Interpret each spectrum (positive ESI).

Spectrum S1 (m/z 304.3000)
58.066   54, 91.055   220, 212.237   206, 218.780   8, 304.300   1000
Benzododecinium, CCCCCCCCCCCC[N+](C)(C)Cc1ccccc1 or a close isomer (C21H38N, [M]+). Likely class: Benzene and substituted derivatives. It comes off at 12.1 min.
Structure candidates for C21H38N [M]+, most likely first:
- Benzododecinium, CCCCCCCCCCCC[N+](C)(C)Cc1ccccc1 (0.96)
- not listed (0.04)
Peak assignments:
- m/z 304.300 precursor
- m/z 212.237 C14H30N+
- m/z 91.055 C7H7+
- m/z 58.066 C3H8N+

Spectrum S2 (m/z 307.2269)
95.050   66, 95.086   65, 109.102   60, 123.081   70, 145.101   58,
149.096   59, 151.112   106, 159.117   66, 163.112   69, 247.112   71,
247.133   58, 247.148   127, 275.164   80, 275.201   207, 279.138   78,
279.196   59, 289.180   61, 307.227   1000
Composition C19H31O3+; not identified further. It comes off at 11.8 min.
Peak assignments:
- m/z 307.227 precursor
- m/z 279.196 C17H27O3+
- m/z 275.201 C18H27O2+
- m/z 163.112 C11H15O+
- m/z 159.117 C12H15+
- m/z 151.112 C10H15O+
- m/z 149.096 C10H13O+
- m/z 145.101 C11H13+
- m/z 123.081 C8H11O+
- m/z 109.102 C8H13+
- m/z 95.086 C7H11+
- m/z 95.050 C6H7O+

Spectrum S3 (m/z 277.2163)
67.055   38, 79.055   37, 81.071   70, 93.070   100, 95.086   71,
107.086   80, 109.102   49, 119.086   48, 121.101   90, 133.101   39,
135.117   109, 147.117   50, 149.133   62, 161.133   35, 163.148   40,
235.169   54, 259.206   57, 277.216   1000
Composition C18H29O2+; not identified further. It comes off at 12.1 min.
Peak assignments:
- m/z 277.216 precursor
- m/z 259.206 C18H27O+
- m/z 235.169 C15H23O2+
- m/z 163.148 C12H19+
- m/z 161.133 C12H17+
- m/z 149.133 C11H17+
- m/z 147.117 C11H15+
- m/z 135.117 C10H15+
- m/z 133.101 C10H13+
- m/z 121.101 C9H13+
- m/z 119.086 C9H11+
- m/z 109.102 C8H13+
- m/z 107.086 C8H11+
- m/z 95.086 C7H11+
- m/z 93.070 C7H9+
- m/z 81.071 C6H9+
- m/z 79.055 C6H7+
- m/z 67.055 C5H7+

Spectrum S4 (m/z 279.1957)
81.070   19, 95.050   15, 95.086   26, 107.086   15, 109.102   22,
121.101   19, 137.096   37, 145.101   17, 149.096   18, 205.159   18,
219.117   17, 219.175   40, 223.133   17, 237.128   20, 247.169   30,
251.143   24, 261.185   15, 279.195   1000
Composition C17H27O3+; not identified further. It comes off at 11.9 min.
Peak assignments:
- m/z 279.195 precursor
- m/z 261.185 C17H25O2+
- m/z 247.169 C16H23O2+
- m/z 223.133 C13H19O3+
- m/z 219.175 C15H23O+
- m/z 205.159 C14H21O+
- m/z 149.096 C10H13O+
- m/z 145.101 C11H13+
- m/z 137.096 C9H13O+
- m/z 121.101 C9H13+
- m/z 109.102 C8H13+
- m/z 107.086 C8H11+
- m/z 95.086 C7H11+
- m/z 95.050 C6H7O+
- m/z 81.070 C6H9+

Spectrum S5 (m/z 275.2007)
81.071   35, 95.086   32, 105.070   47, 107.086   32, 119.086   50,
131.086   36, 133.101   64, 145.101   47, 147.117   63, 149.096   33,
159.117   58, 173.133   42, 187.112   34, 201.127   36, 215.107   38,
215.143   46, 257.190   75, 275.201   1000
Composition C18H27O2+; not identified further. Likely class: Fatty Acyls. It comes off at 11.9 min.
Peak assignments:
- m/z 275.201 precursor
- m/z 257.190 C18H25O+
- m/z 215.143 C15H19O+
- m/z 201.127 C14H17O+
- m/z 187.112 C13H15O+
- m/z 173.133 C13H17+
- m/z 159.117 C12H15+
- m/z 149.096 C10H13O+
- m/z 147.117 C11H15+
- m/z 145.101 C11H13+
- m/z 133.101 C10H13+
- m/z 131.086 C10H11+
- m/z 119.086 C9H11+
- m/z 107.086 C8H11+
- m/z 105.070 C8H9+
- m/z 95.086 C7H11+
- m/z 81.071 C6H9+

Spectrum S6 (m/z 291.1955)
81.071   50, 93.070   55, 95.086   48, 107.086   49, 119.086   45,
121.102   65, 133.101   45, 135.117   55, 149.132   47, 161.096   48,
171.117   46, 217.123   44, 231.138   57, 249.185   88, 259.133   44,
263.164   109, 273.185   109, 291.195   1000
Composition C18H27O3+; not identified further. It comes off at 11.8 min.
Peak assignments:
- m/z 291.195 precursor
- m/z 273.185 C18H25O2+
- m/z 263.164 C16H23O3+
- m/z 249.185 C16H25O2+
- m/z 231.138 C15H19O2+
- m/z 217.123 C14H17O2+
- m/z 171.117 C13H15+
- m/z 161.096 C11H13O+
- m/z 149.132 C11H17+
- m/z 135.117 C10H15+
- m/z 133.101 C10H13+
- m/z 121.102 C9H13+
- m/z 119.086 C9H11+
- m/z 107.086 C8H11+
- m/z 95.086 C7H11+
- m/z 93.070 C7H9+
- m/z 81.071 C6H9+

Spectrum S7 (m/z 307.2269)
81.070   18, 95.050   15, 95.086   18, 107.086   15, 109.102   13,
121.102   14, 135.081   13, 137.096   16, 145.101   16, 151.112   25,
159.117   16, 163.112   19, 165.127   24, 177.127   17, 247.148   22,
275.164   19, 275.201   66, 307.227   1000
Composition C19H31O3+; not identified further. It comes off at 11.9 min.
Peak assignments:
- m/z 307.227 precursor
- m/z 275.201 C18H27O2+
- m/z 177.127 C12H17O+
- m/z 165.127 C11H17O+
- m/z 163.112 C11H15O+
- m/z 159.117 C12H15+
- m/z 151.112 C10H15O+
- m/z 145.101 C11H13+
- m/z 137.096 C9H13O+
- m/z 135.081 C9H11O+
- m/z 121.102 C9H13+
- m/z 109.102 C8H13+
- m/z 107.086 C8H11+
- m/z 95.086 C7H11+
- m/z 95.050 C6H7O+
- m/z 81.070 C6H9+

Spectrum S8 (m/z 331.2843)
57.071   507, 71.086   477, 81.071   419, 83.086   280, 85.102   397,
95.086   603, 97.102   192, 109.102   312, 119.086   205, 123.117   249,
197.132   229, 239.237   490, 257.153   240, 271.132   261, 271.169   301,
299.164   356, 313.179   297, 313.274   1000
Lipid MG 16:0 (C19H38O4, [M+H]+); chains and positions are not fixed. It comes off at 12.1 min.
Peak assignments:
- m/z 313.274 C19H37O3+
- m/z 239.237 C16H31O+
- m/z 123.117 C9H15+
- m/z 119.086 C9H11+
- m/z 109.102 C8H13+
- m/z 97.102 C7H13+
- m/z 95.086 C7H11+
- m/z 85.102 C6H13+
- m/z 83.086 C6H11+
- m/z 81.071 C6H9+
- m/z 71.086 C5H11+
- m/z 57.071 C4H9+

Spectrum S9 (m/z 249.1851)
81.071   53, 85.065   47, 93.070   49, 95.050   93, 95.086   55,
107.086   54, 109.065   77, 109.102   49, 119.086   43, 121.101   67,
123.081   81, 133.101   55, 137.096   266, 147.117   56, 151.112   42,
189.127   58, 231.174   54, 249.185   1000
Composition C16H25O2+; not identified further. It comes off at 11.8 min.
Peak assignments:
- m/z 249.185 precursor
- m/z 231.174 C16H23O+
- m/z 189.127 C13H17O+
- m/z 151.112 C10H15O+
- m/z 147.117 C11H15+
- m/z 137.096 C9H13O+
- m/z 133.101 C10H13+
- m/z 123.081 C8H11O+
- m/z 121.101 C9H13+
- m/z 119.086 C9H11+
- m/z 109.102 C8H13+
- m/z 109.065 C7H9O+
- m/z 107.086 C8H11+
- m/z 95.086 C7H11+
- m/z 95.050 C6H7O+
- m/z 93.070 C7H9+
- m/z 85.065 C5H9O+
- m/z 81.071 C6H9+

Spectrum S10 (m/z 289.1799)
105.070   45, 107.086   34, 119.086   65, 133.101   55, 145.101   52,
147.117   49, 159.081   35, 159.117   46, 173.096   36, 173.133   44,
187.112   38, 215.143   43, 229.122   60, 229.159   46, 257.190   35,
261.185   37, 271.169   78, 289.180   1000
Composition C18H25O3+; not identified further. It comes off at 11.8 min.
Peak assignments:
- m/z 289.180 precursor
- m/z 271.169 C18H23O2+
- m/z 261.185 C17H25O2+
- m/z 229.159 C16H21O+
- m/z 229.122 C15H17O2+
- m/z 215.143 C15H19O+
- m/z 187.112 C13H15O+
- m/z 173.133 C13H17+
- m/z 173.096 C12H13O+
- m/z 159.117 C12H15+
- m/z 159.081 C11H11O+
- m/z 147.117 C11H15+
- m/z 145.101 C11H13+
- m/z 133.101 C10H13+
- m/z 119.086 C9H11+
- m/z 107.086 C8H11+
- m/z 105.070 C8H9+

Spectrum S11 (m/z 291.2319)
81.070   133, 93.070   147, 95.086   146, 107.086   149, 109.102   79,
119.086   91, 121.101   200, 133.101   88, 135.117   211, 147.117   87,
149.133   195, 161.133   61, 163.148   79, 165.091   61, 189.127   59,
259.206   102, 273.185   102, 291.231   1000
Composition C19H31O2+; not identified further. It comes off at 12.1 min.
Peak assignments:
- m/z 291.231 precursor
- m/z 259.206 C18H27O+
- m/z 189.127 C13H17O+
- m/z 165.091 C10H13O2+
- m/z 163.148 C12H19+
- m/z 161.133 C12H17+
- m/z 149.133 C11H17+
- m/z 147.117 C11H15+
- m/z 135.117 C10H15+
- m/z 133.101 C10H13+
- m/z 121.101 C9H13+
- m/z 119.086 C9H11+
- m/z 109.102 C8H13+
- m/z 107.086 C8H11+
- m/z 95.086 C7H11+
- m/z 93.070 C7H9+
- m/z 81.070 C6H9+

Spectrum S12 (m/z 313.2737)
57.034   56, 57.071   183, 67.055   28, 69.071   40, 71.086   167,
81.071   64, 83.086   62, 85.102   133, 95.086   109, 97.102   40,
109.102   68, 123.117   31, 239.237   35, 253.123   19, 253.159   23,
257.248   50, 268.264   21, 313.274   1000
Composition C19H37O3+; not identified further. Likely class: Glycerolipids. It comes off at 12.1 min.
Peak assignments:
- m/z 313.274 precursor
- m/z 257.248 C16H33O2+
- m/z 239.237 C16H31O+
- m/z 123.117 C9H15+
- m/z 109.102 C8H13+
- m/z 97.102 C7H13+
- m/z 95.086 C7H11+
- m/z 85.102 C6H13+
- m/z 83.086 C6H11+
- m/z 81.071 C6H9+
- m/z 71.086 C5H11+
- m/z 69.071 C5H9+
- m/z 67.055 C5H7+
- m/z 57.071 C4H9+
- m/z 57.034 C3H5O+

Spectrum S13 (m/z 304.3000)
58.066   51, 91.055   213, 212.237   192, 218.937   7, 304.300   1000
Benzododecinium, CCCCCCCCCCCC[N+](C)(C)Cc1ccccc1 or a close isomer (C21H38N, [M]+). Likely class: Benzene and substituted derivatives. It comes off at 12.0 min.
Structure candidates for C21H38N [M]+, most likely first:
- Benzododecinium, CCCCCCCCCCCC[N+](C)(C)Cc1ccccc1 (0.97)
- not listed (0.03)
Peak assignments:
- m/z 304.300 precursor
- m/z 212.237 C14H30N+
- m/z 91.055 C7H7+
- m/z 58.066 C3H8N+

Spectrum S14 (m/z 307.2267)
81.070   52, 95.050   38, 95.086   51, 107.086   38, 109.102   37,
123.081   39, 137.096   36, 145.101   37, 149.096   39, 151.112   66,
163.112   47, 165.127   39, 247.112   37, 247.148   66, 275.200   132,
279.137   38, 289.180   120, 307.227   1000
Composition C19H31O3+; not identified further. It comes off at 12.0 min.
Peak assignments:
- m/z 307.227 precursor
- m/z 275.200 C18H27O2+
- m/z 165.127 C11H17O+
- m/z 163.112 C11H15O+
- m/z 151.112 C10H15O+
- m/z 149.096 C10H13O+
- m/z 145.101 C11H13+
- m/z 137.096 C9H13O+
- m/z 123.081 C8H11O+
- m/z 109.102 C8H13+
- m/z 107.086 C8H11+
- m/z 95.086 C7H11+
- m/z 95.050 C6H7O+
- m/z 81.070 C6H9+

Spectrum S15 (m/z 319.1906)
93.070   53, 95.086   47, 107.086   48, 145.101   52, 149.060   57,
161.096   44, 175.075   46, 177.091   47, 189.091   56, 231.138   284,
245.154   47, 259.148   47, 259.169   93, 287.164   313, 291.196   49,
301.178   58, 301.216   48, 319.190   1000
Composition C19H27O4+; not identified further. It comes off at 12.1 min.
Peak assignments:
- m/z 319.190 precursor
- m/z 291.196 C18H27O3+
- m/z 287.164 C18H23O3+
- m/z 259.169 C17H23O2+
- m/z 245.154 C16H21O2+
- m/z 231.138 C15H19O2+
- m/z 189.091 C12H13O2+
- m/z 177.091 C11H13O2+
- m/z 175.075 C11H11O2+
- m/z 161.096 C11H13O+
- m/z 149.060 C9H9O2+
- m/z 145.101 C11H13+
- m/z 107.086 C8H11+
- m/z 95.086 C7H11+
- m/z 93.070 C7H9+

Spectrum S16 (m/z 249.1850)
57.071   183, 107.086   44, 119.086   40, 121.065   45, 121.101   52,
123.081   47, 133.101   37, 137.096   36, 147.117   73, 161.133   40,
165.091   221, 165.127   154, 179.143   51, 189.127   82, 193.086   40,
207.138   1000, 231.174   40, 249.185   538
Composition C16H25O2+; not identified further. It comes off at 12.2 min.
Peak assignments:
- m/z 249.185 precursor
- m/z 231.174 C16H23O+
- m/z 207.138 C13H19O2+
- m/z 189.127 C13H17O+
- m/z 179.143 C12H19O+
- m/z 165.127 C11H17O+
- m/z 165.091 C10H13O2+
- m/z 147.117 C11H15+
- m/z 123.081 C8H11O+
- m/z 121.101 C9H13+
- m/z 121.065 C8H9O+
- m/z 107.086 C8H11+
- m/z 57.071 C4H9+

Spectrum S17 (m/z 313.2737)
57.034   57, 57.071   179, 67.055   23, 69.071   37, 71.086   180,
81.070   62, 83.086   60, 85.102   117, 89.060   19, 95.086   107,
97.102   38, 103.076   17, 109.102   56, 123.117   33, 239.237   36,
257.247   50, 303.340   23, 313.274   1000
Composition C19H37O3+; not identified further. Likely class: Glycerolipids. It comes off at 12.2 min.
Peak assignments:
- m/z 313.274 precursor
- m/z 257.247 C16H33O2+
- m/z 239.237 C16H31O+
- m/z 123.117 C9H15+
- m/z 109.102 C8H13+
- m/z 103.076 C5H11O2+
- m/z 97.102 C7H13+
- m/z 95.086 C7H11+
- m/z 85.102 C6H13+
- m/z 83.086 C6H11+
- m/z 81.070 C6H9+
- m/z 71.086 C5H11+
- m/z 69.071 C5H9+
- m/z 67.055 C5H7+
- m/z 57.071 C4H9+
- m/z 57.034 C3H5O+

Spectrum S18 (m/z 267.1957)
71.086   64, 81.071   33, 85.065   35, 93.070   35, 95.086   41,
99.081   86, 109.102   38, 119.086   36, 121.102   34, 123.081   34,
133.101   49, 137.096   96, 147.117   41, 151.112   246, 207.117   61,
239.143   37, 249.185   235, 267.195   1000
Composition C16H27O3+; not identified further. It comes off at 11.9 min.
Structure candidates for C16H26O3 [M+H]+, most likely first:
- 5-Pentyl-2-furanheptanoic acid, CCCCCc1ccc(CCCCCCC(=O)O)o1 (0.08)
- 3,4-Dimethyl-5-propyl-2-furanheptanoic acid, CCCc1oc(CCCCCCC(=O)O)c(C)c1C (0.03)
- not listed (0.89)
Peak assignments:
- m/z 267.195 precursor
- m/z 249.185 C16H25O2+
- m/z 151.112 C10H15O+
- m/z 147.117 C11H15+
- m/z 137.096 C9H13O+
- m/z 133.101 C10H13+
- m/z 123.081 C8H11O+
- m/z 121.102 C9H13+
- m/z 119.086 C9H11+
- m/z 109.102 C8H13+
- m/z 99.081 C6H11O+
- m/z 95.086 C7H11+
- m/z 93.070 C7H9+
- m/z 85.065 C5H9O+
- m/z 81.071 C6H9+
- m/z 71.086 C5H11+

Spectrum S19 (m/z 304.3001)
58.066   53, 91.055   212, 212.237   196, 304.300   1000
Benzododecinium, CCCCCCCCCCCC[N+](C)(C)Cc1ccccc1 or a close isomer (C21H38N, [M]+). Likely class: Benzene and substituted derivatives. It comes off at 11.9 min.
Structure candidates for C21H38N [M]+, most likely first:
- Benzododecinium, CCCCCCCCCCCC[N+](C)(C)Cc1ccccc1 (0.97)
- not listed (0.03)
Peak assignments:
- m/z 304.300 precursor
- m/z 212.237 C14H30N+
- m/z 91.055 C7H7+
- m/z 58.066 C3H8N+

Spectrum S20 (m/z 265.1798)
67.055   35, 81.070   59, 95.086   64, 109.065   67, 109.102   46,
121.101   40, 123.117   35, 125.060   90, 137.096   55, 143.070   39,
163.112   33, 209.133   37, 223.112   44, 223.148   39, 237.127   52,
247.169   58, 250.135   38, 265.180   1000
Composition C16H25O3+; not identified further. It comes off at 12.1 min.
Peak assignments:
- m/z 265.180 precursor
- m/z 247.169 C16H23O2+
- m/z 163.112 C11H15O+
- m/z 143.070 C7H11O3+
- m/z 137.096 C9H13O+
- m/z 125.060 C7H9O2+
- m/z 123.117 C9H15+
- m/z 121.101 C9H13+
- m/z 109.102 C8H13+
- m/z 109.065 C7H9O+
- m/z 95.086 C7H11+
- m/z 81.070 C6H9+
- m/z 67.055 C5H7+

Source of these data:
Listed for the study as a whole: Synechococcus, environmental samples
MS platform: Orbitrap QExactive HF
Preparation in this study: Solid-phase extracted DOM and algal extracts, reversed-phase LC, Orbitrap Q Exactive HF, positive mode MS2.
Material: mixture of algal extract and marine DOM
Title: DOM Interlab-LCMS 2021 - lab15
